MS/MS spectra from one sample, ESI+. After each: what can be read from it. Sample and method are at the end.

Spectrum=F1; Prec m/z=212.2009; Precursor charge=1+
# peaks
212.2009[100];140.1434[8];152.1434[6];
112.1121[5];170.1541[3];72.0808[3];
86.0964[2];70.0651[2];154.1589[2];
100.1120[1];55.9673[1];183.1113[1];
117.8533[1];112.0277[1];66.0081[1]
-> The ion is C13H26NO+. Retention time: 13.2 min. Energy setting: 21.
Assigned peaks: 70.0651 C4H8N+ | 72.0808 C4H10N+ | 86.0964 C5H12N+ | 100.1120 C6H14N+ | 112.1121 C7H14N+ | 140.1434 C9H18N+ (loss of C4H8O) | 152.1434 C10H18N+ (loss of C3H8O) | 154.1589 C10H20N+ (loss of C3H6O) | 170.1541 C10H20NO+ (loss of C3H6) | 212.2009 precursor

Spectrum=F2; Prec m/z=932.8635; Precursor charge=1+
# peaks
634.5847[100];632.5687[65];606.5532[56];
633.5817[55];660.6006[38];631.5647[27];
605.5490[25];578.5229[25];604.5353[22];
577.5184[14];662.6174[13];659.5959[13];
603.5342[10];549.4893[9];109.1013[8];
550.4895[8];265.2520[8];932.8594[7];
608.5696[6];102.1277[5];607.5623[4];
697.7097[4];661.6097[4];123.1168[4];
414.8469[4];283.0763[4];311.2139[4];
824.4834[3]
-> Lipid: TG 56:2 (C59H110O6, [M+NH4]+). Sum composition; the individual chains are not resolved. Retention time: 13.1 min. Energy setting: 21.
Assigned peaks: 102.1277 C6H16N+ | 109.1013 C8H13+ | 265.2520 C18H33O+ | 577.5184 C37H69O4+ | 603.5342 C39H71O4+ | 605.5490 C39H73O4+ | 631.5647 C41H75O4+ | 633.5817 C41H77O4+ | 659.5959 C43H79O4+ | 932.8594 precursor

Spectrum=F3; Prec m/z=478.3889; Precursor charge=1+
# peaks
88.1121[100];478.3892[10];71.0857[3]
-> The ion is C29H52NO4+. Retention time: 13.1 min. Energy setting: 21.
Assigned peaks: 88.1121 C5H14N+ | 478.3892 precursor

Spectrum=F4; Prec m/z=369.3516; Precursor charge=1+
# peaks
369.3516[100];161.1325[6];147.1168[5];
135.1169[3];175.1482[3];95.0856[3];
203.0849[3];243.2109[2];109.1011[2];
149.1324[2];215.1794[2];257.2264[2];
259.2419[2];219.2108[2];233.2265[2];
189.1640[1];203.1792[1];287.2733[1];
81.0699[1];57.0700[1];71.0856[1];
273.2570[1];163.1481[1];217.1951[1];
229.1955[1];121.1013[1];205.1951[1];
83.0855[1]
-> The ion is C27H45+. May be an in-source fragment. Retention time: 13.2 min. Energy setting: 21.
Assigned peaks: 57.0700 C4H9+ | 71.0856 C5H11+ | 81.0699 C6H9+ | 83.0855 C6H11+ | 95.0856 C7H11+ | 109.1011 C8H13+ | 121.1013 C9H13+ | 135.1169 C10H15+ | 147.1168 C11H15+ | 149.1324 C11H17+ | 161.1325 C12H17+ | 163.1481 C12H19+ | 175.1482 C13H19+ | 189.1640 C14H21+ | 203.1792 C15H23+ | 205.1951 C15H25+ | 215.1794 C16H23+ | 217.1951 C16H25+ | 219.2108 C16H27+ | 229.1955 C17H25+ | 233.2265 C17H29+ | 243.2109 C18H27+ | 257.2264 C19H29+ | 259.2419 C19H31+ | 273.2570 C20H33+ (loss of C7H12) | 287.2733 C21H35+ (loss of C6H10) | 369.3516 precursor

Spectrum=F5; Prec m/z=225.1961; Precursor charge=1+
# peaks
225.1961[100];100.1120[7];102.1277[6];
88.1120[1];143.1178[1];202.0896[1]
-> Dicyclohexylurea, O=C(NC1CCCCC1)NC1CCCCC1; C13H24N2O, [M+H]+. No standard was run. Retention time: 13.1 min. Energy setting: 21.
Candidates for C13H24N2O [M+H]+, with the chance of each: Dicyclohexylurea, O=C(NC1CCCCC1)NC1CCCCC1, p=0.92 | something else, p=0.08
Assigned peaks: 88.1120 C5H14N+ | 100.1120 C6H14N+ from *NC1CCCCC1 | 102.1277 C6H16N+ | 143.1178 C7H15N2O+ from *NC(=O)NC1CCCCC1 | 225.1961 precursor

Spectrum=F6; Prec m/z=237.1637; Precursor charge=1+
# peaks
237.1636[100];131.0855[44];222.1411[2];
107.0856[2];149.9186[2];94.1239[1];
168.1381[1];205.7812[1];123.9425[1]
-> The ion is C18H21+. Retention time: 13.2 min. Energy setting: 21.
Candidates, with the chance of each: 1,1-bis(3,5-dimethylphenyl)ethanol, Cc1cc(C)cc(C(C)(O)c2cc(C)cc(C)c2)c1 as [M+H-H2O]+, p=0.08 | 4-[1-(3,4-dimethylphenyl)ethenyl]-1,2-dimethylbenzene, C=C(c1ccc(C)c(C)c1)c1ccc(C)c(C)c1 as [M+H]+, p=0.05 | 1-[1-(3,5-dimethylphenyl)ethenyl]-3,5-dimethylbenzene, C=C(c1cc(C)cc(C)c1)c1cc(C)cc(C)c1 as [M+H]+, p=0.04 | 1,1-bis(2,5-dimethylphenyl)ethanol, Cc1ccc(C)c(C(C)(O)c2cc(C)ccc2C)c1 as [M+H-H2O]+, p=0.03 | something else, p=0.80
Assigned peaks: 107.0856 C8H11+ | 131.0855 C10H11+ | 237.1636 precursor

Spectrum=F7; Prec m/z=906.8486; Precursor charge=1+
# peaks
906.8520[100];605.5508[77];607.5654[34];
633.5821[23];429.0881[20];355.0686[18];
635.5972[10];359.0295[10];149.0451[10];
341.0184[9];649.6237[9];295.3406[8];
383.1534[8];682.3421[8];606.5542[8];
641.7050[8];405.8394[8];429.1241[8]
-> Ion C57H112NO6+, likely [M+NH4]+ of C57H108O6; structure open. Retention time: 13.1 min. Energy setting: 21.
Assigned peaks: 149.0451 C5H9O5+ | 605.5508 C39H73O4+ | 607.5654 C39H75O4+ | 633.5821 C41H77O4+ | 635.5972 C41H79O4+ | 906.8520 precursor

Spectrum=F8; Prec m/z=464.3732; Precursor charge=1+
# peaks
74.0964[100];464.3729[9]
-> Best ion formula, uncertain: C28H50NO4+. Retention time: 13.2 min. Energy setting: 21.

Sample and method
Species: Homo sapiens; human cytomegalovirus
Instrument: Thermo Orbitrap Exploris 240
Preparation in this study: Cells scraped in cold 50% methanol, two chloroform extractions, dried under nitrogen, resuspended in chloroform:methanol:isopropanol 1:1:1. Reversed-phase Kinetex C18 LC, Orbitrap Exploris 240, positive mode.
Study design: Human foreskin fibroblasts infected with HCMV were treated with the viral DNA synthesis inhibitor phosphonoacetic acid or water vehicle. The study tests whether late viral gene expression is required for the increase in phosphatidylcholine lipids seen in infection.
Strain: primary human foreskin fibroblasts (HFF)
Method: positive mode, reversed phase C18
Material: cultured primary fibroblast cells
Treatment: HCMV infection with vehicle (water)
Time: 72 hours post infection
Data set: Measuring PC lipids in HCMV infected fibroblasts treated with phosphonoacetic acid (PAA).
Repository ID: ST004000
